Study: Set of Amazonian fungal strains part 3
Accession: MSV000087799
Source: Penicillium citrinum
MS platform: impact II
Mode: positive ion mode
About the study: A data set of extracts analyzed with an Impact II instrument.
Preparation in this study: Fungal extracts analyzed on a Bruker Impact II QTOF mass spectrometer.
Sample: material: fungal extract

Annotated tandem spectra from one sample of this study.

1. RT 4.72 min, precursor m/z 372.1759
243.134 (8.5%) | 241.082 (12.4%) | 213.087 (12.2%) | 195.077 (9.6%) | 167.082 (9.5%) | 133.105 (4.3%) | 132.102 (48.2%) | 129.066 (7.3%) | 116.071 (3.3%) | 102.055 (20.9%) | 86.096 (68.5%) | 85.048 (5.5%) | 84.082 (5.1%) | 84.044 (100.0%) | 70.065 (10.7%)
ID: Ion formula C16H26N3O7+; adduct and structure open.
Structure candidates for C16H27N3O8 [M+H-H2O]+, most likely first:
- Glu-Glu-Leu, CC(C)CC(NC(=O)C(CCC(=O)O)NC(=O)C(N)CCC(=O)O)C(=O)O, p=10%
- Glu-Glu-Ile, CCC(C)C(NC(=O)C(CCC(=O)O)NC(=O)C(N)CCC(=O)O)C(=O)O, p=4%
- not listed, p=86%
Fragment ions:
- 70.065 = C4H8N+
- 84.044 = C4H6NO+
- 84.082 = C5H10N+
- 86.096 = C5H12N+
- 102.055 = C4H8NO2+
- 129.066 = C5H9N2O2+
- 132.102 = C6H14NO2+
- 167.082 = C8H11N2O2+
- 195.077 = C9H11N2O3+
- 213.087 = C9H13N2O4+
- 241.082 = C10H13N2O5+
- 243.134 = C11H19N2O4+

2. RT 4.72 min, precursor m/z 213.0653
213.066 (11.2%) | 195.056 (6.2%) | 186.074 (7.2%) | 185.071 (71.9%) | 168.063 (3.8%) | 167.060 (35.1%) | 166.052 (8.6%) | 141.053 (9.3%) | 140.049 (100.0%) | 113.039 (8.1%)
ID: Likely formula C12H8N2O2 ([M+H]+, ion C12H9N2O2+).
Structure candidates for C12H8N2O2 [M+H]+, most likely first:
- 9H-pyrido[3,4-b]indole-3-carboxylic acid, O=C(O)c1cc2c(cn1)[nH]c1ccccc12, p=43%
- 9H-Pyrido[3,4-b]indole-1-carboxylic acid, O=C(O)c1nccc2c1[nH]c1ccccc12, p=5%
- not listed, p=52%
Fragment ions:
- 113.039 = C9H5+
- 140.049 = C10H6N+ (C2H3NO2 lost)
- 167.060 = C11H7N2+ (CH2O2 lost)
- 185.071 = C11H9N2O+ (CO lost)
- 195.056 = C12H7N2O+ (H2O lost)
- 213.066 = C12H9N2O2+ precursor

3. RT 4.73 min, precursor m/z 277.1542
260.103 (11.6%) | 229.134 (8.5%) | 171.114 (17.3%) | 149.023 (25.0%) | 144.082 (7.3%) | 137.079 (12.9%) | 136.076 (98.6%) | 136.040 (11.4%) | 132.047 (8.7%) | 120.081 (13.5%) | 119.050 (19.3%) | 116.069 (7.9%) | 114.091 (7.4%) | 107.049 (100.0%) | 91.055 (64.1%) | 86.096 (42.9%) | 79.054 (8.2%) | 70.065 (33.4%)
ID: Formula C15H20N2O3, ion [M+H]+. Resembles Cyclo(Tyr-Leu) (c1(O)ccc(CC2NC(=O)C(CC(C)C)NC2=O)cc1) but not peak for peak; possibly an isomer.
Fragment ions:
- 79.054 = C6H7+
- 86.096 = C5H12N+
- 91.055 = C7H7+
- 107.049 = C7H7O+
- 114.091 = C6H12NO+
- 119.050 = C8H7O+
- 136.076 = C8H10NO+
- 171.114 = C8H15N2O2+

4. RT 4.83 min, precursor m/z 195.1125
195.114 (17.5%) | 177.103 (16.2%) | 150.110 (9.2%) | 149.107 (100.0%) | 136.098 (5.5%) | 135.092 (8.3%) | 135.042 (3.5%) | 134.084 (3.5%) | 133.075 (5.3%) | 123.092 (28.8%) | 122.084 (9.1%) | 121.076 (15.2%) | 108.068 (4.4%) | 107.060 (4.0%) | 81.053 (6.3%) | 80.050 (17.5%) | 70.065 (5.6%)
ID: Likely formula C10H14N2O2 ([M+H]+, ion C10H15N2O2+).
Structure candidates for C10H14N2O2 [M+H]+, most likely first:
- 4-(5,6-dimethylpyrazin-2-yl)butanoic acid, Cc1ncc(CCCC(=O)O)nc1C, p=10%
- Cc1cnc(C)c(CCCC(=O)O)n1 (in silico), p=7%
- Cc1cnc(CCCC(=O)O)c(C)n1 (in silico), p=4%
- not listed, p=79%
Fragment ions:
- 70.065 = C4H8N+
- 80.050 = C5H6N+
- 121.076 = C7H9N2+ (C3H6O2 lost)
- 123.092 = C7H11N2+ (C3H4O2 lost)
- 135.092 = C8H11N2+ (C2H4O2 lost)
- 149.107 = C9H13N2+ (CH2O2 lost)
- 177.103 = C10H13N2O+ (H2O lost)
- 195.114 = C10H15N2O2+ precursor

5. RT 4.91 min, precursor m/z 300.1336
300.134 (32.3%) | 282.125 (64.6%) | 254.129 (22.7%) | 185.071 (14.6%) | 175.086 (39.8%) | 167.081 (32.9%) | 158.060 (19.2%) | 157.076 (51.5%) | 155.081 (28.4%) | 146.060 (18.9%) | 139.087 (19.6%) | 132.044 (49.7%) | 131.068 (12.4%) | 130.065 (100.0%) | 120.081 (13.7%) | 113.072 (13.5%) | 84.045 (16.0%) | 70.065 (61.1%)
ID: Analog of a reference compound (CC(C)CC1NC(=O)C2CC3(O)c4ccccc4NC3N2C1=O); mass difference -16.0313, -CH4. That gives C16H17N3O3 ([M+H]+). The scaffold is a hypothesis.
Fragment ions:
- 70.065 = C4H8N+
- 120.081 = C8H10N+
- 130.065 = C9H8N+
- 132.044 = C8H6NO+
- 139.087 = C7H11N2O+
- 146.060 = C9H8NO+
- 155.081 = C7H11N2O2+
- 157.076 = C10H9N2+
- 158.060 = C10H8NO+
- 167.081 = C8H11N2O2+
- 175.086 = C10H11N2O+
- 185.071 = C11H9N2O+
- 254.129 = C15H16N3O+ (CH2O2 lost)
- 282.125 = C16H16N3O2+ (H2O lost)
- 300.134 = C16H18N3O3+ precursor

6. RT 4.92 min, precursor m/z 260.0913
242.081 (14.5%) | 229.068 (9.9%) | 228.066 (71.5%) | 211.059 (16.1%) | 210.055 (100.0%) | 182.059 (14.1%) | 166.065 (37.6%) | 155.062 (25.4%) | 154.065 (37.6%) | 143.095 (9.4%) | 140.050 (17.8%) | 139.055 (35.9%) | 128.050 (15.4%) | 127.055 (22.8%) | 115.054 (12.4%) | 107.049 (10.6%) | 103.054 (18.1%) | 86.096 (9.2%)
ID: Likely formula C14H13NO4 ([M+H]+, ion C14H14NO4+).
Fragment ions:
- 103.054 = C8H7+
- 107.049 = C7H7O+
- 115.054 = C9H7+
- 127.055 = C10H7+
- 128.050 = C9H6N+
- 139.055 = C11H7+
- 140.050 = C10H6N+
- 154.065 = C11H8N+
- 166.065 = C12H8N+ (C2H6O4 lost)
- 182.059 = C12H8NO+ (C2H6O3 lost)
- 210.055 = C13H8NO2+ (CH6O2 lost)
- 228.066 = C13H10NO3+ (CH4O lost)
- 242.081 = C14H12NO3+ (H2O lost)

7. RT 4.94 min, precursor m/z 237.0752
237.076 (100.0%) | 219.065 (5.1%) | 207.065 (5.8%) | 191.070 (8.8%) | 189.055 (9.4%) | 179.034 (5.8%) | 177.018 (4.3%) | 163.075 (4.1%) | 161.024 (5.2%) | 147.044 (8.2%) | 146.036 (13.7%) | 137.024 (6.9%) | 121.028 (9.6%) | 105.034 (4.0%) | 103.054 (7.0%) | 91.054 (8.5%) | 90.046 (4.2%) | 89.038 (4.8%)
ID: Likely formula C12H12O5 ([M+H]+, ion C12H13O5+).
Fragment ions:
- 89.038 = C7H5+
- 90.046 = C7H6+•
- 91.054 = C7H7+
- 103.054 = C8H7+
- 105.034 = C7H5O+
- 121.028 = C7H5O2+
- 137.024 = C7H5O3+
- 146.036 = C9H6O2+•
- 147.044 = C9H7O2+ (C3H6O3 lost)
- 161.024 = C9H5O3+ (C3H8O2 lost)
- 163.075 = C10H11O2+ (C2H2O3 lost)
- 177.018 = C9H5O4+ (C3H8O lost)
- 179.034 = C9H7O4+ (C3H6O lost)
- 189.055 = C11H9O3+ (CH4O2 lost)
- 191.070 = C11H11O3+ (CH2O2 lost)
- 207.065 = C11H11O4+ (CH2O lost)
- 219.065 = C12H11O4+ (H2O lost)
- 237.076 = C12H13O5+ precursor

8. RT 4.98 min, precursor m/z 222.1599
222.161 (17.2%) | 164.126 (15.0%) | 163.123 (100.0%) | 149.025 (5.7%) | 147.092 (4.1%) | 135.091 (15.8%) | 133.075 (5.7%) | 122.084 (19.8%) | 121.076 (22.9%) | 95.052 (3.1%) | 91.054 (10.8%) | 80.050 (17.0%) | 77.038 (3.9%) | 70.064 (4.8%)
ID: Likely formula C12H19N3O ([M+H]+, ion C12H20N3O+).
Fragment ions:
- 70.064 = C4H8N+
- 80.050 = C5H6N+
- 91.054 = C7H7+
- 121.076 = C7H9N2+
- 122.084 = C7H10N2+•
- 135.091 = C8H11N2+ (C4H9NO lost)
- 147.092 = C9H11N2+ (C3H9NO lost)
- 163.123 = C10H15N2+ (C2H5NO lost)
- 222.161 = C12H20N3O+ precursor

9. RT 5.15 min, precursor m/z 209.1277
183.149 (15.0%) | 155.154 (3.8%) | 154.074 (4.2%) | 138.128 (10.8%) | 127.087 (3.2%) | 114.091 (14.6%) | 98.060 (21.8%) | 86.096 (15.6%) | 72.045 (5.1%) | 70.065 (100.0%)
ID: Ion formula C11H17N2O2+; adduct and structure open.
Fragment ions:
- 70.065 = C4H8N+
- 72.045 = C3H6NO+
- 86.096 = C5H12N+
- 98.060 = C5H8NO+
- 114.091 = C6H12NO+ (C5H5NO lost)
- 138.128 = C9H16N+ (C2HNO2 lost)

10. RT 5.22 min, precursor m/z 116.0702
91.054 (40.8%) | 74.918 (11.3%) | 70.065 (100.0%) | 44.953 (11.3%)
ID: Ion formula C5H10NO2+; adduct and structure open. Class: Carboxylic acids and derivatives. Possibly formed in the source.
Fragment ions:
- 70.065 = C4H8N+ (CH2O2 lost)

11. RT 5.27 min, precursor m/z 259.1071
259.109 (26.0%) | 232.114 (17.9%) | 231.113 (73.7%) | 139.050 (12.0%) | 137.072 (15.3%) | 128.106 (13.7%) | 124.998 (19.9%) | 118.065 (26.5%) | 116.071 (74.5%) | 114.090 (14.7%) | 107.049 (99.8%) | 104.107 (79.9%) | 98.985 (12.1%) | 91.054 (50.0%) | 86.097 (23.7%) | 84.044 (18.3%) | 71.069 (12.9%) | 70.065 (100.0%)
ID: Likely formula C14H14N2O3 ([M+H]+, ion C14H15N2O3+).
Fragment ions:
- 70.065 = C4H8N+
- 84.044 = C4H6NO+
- 91.054 = C7H7+
- 107.049 = C7H7O+
- 116.071 = C5H10NO2+
- 118.065 = C8H8N+
- 124.998 = C4HN2O3+
- 137.072 = C7H9N2O+
- 139.050 = C6H7N2O2+
- 231.113 = C13H15N2O2+ (CO lost)
- 259.109 = C14H15N2O3+ precursor

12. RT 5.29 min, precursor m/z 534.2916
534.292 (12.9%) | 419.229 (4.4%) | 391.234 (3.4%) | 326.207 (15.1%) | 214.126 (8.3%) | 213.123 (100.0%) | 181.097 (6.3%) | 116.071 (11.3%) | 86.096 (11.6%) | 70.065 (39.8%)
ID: Likely formula C26H39N5O7 ([M+H]+, ion C26H40N5O7+).
Fragment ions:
- 70.065 = C4H8N+
- 86.096 = C5H12N+
- 116.071 = C5H10NO2+
- 181.097 = C9H13N2O2+
- 213.123 = C10H17N2O3+
- 326.207 = C16H28N3O4+
- 419.229 = C21H31N4O5+
- 534.292 = C26H40N5O7+ precursor

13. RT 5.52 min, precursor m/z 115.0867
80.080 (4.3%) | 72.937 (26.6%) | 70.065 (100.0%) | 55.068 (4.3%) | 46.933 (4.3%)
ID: Likely formula C5H10N2O ([M+H]+, ion C5H11N2O+).
Structure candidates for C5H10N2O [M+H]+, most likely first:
- prolinamide, NC(=O)C1CCCN1, p=30%
- not listed, p=70%
Fragment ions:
- 70.065 = C4H8N+ (CH3NO lost)

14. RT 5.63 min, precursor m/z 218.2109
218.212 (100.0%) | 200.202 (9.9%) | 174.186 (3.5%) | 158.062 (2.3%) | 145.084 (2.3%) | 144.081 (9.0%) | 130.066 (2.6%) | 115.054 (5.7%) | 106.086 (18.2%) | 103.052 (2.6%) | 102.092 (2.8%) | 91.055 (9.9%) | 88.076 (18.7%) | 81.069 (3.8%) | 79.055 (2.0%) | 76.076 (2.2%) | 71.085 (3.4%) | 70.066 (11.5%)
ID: Ion formula C12H28NO2+; adduct and structure open.
Fragment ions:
- 71.085 = C5H11+
- 79.055 = C6H7+
- 174.186 = C10H24NO+ (C2H4O lost)
- 200.202 = C12H26NO+ (H2O lost)
- 218.212 = C12H28NO2+ precursor

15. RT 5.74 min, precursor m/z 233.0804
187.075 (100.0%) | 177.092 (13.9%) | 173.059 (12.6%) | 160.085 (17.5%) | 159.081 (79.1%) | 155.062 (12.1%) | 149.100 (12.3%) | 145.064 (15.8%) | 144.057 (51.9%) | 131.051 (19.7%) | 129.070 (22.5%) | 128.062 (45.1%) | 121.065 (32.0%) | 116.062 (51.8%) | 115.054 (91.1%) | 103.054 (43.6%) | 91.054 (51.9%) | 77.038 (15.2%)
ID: Likely formula C13H12O4 ([M+H]+, ion C13H13O4+).
Fragment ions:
- 77.038 = C6H5+
- 91.054 = C7H7+
- 103.054 = C8H7+
- 115.054 = C9H7+
- 116.062 = C9H8+•
- 121.065 = C8H9O+
- 128.062 = C10H8+•
- 129.070 = C10H9+
- 144.057 = C10H8O+•
- 145.064 = C10H9O+ (C3H4O3 lost)
- 159.081 = C11H11O+ (C2H2O3 lost)
- 173.059 = C11H9O2+ (C2H4O2 lost)
- 177.092 = C11H13O2+ (C2O2 lost)
- 187.075 = C12H11O2+ (CH2O2 lost)

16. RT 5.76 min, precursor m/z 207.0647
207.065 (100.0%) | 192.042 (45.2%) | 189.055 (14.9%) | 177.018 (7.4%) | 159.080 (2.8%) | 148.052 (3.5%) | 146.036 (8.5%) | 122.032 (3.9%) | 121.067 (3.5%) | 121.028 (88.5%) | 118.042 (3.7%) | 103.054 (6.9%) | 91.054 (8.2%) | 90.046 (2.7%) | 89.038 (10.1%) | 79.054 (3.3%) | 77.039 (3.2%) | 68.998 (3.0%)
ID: Ion formula C11H11O4+; adduct and structure open.
Fragment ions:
- 89.038 = C7H5+
- 91.054 = C7H7+
- 103.054 = C8H7+
- 121.028 = C7H5O2+ (C4H6O2 lost)
- 177.018 = C9H5O4+ (C2H6 lost)
- 189.055 = C11H9O3+ (H2O lost)
- 192.042 = C10H8O4+•
- 207.065 = C11H11O4+ precursor

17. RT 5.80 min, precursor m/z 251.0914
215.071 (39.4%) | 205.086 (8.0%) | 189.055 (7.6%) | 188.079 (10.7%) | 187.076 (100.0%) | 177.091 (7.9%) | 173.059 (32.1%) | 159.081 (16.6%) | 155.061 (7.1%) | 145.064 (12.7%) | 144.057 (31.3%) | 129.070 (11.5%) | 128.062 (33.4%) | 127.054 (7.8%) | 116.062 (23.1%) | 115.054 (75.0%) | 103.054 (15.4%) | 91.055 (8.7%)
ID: Ion formula C13H15O5+; adduct and structure open.
Fragment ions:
- 91.055 = C7H7+
- 103.054 = C8H7+
- 115.054 = C9H7+
- 116.062 = C9H8+•
- 127.054 = C10H7+
- 128.062 = C10H8+•
- 129.070 = C10H9+
- 144.057 = C10H8O+•
- 145.064 = C10H9O+
- 159.081 = C11H11O+ (C2H4O4 lost)
- 173.059 = C11H9O2+ (C2H6O3 lost)
- 177.091 = C11H13O2+ (C2H2O3 lost)
- 187.076 = C12H11O2+ (CH2O2 + H2O lost)
- 189.055 = C11H9O3+ (C2H6O2 lost)
- 205.086 = C12H13O3+ (CH2O2 lost)
- 215.071 = C13H11O3+ (2 H2O lost)

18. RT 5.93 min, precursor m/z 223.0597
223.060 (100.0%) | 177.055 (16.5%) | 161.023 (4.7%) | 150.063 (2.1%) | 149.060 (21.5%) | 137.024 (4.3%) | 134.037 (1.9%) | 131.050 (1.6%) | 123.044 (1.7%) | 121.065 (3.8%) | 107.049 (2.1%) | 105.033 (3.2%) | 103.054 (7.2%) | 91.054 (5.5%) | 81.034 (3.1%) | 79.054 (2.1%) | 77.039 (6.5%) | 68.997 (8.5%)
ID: Likely formula C11H10O5 ([M+H]+, ion C11H11O5+).
Fragment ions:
- 68.997 = C3HO2+
- 77.039 = C6H5+
- 79.054 = C6H7+
- 81.034 = C5H5O+
- 91.054 = C7H7+
- 103.054 = C8H7+
- 105.033 = C7H5O+
- 107.049 = C7H7O+
- 121.065 = C8H9O+
- 123.044 = C7H7O2+
- 137.024 = C7H5O3+ (C4H6O2 lost)
- 149.060 = C9H9O2+ (C2H2O3 lost)
- 161.023 = C9H5O3+ (C2H6O2 lost)
- 177.055 = C10H9O3+ (CH2O2 lost)
- 223.060 = C11H11O5+ precursor

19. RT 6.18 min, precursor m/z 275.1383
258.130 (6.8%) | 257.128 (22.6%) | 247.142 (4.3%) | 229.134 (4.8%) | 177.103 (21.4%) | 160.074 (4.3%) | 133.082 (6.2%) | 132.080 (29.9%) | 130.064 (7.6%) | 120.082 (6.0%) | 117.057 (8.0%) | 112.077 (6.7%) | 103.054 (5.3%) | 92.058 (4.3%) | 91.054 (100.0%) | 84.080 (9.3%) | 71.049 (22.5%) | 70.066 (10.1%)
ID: Likely formula C15H18N2O3 ([M+H]+, ion C15H19N2O3+).
Structure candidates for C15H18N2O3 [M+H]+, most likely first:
- Pinodiketopiperazine A, CN1C(=O)C(CCCO)NC(=O)C1=Cc1ccccc1, p=35%
- not listed, p=65%
Fragment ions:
- 70.066 = C4H8N+
- 71.049 = C4H7O+
- 84.080 = C5H10N+
- 91.054 = C7H7+
- 103.054 = C8H7+
- 112.077 = C6H10NO+
- 130.064 = C9H8N+
- 132.080 = C9H10N+
- 177.103 = C10H13N2O+ (C5H6O2 lost)
- 229.134 = C14H17N2O+ (CH2O2 lost)
- 257.128 = C15H17N2O2+ (H2O lost)

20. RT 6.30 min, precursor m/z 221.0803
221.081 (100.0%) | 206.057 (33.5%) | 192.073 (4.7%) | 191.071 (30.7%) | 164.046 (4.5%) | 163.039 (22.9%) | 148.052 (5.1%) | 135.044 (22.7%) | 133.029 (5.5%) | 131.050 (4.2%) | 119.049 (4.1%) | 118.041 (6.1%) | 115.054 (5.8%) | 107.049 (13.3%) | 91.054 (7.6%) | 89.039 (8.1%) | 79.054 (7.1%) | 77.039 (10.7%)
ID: Likely formula C12H12O4 ([M+H]+, ion C12H13O4+).
Fragment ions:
- 77.039 = C6H5+
- 79.054 = C6H7+
- 89.039 = C7H5+
- 91.054 = C7H7+
- 107.049 = C7H7O+
- 115.054 = C9H7+
- 118.041 = C8H6O+•
- 119.049 = C8H7O+
- 131.050 = C9H7O+ (C3H6O3 lost)
- 133.029 = C8H5O2+ (C4H8O2 lost)
- 135.044 = C8H7O2+ (C4H6O2 lost)
- 148.052 = C9H8O2+•
- 163.039 = C9H7O3+ (C3H6O lost)
- 191.071 = C11H11O3+ (CH2O lost)
- 206.057 = C11H10O4+•
- 221.081 = C12H13O4+ precursor
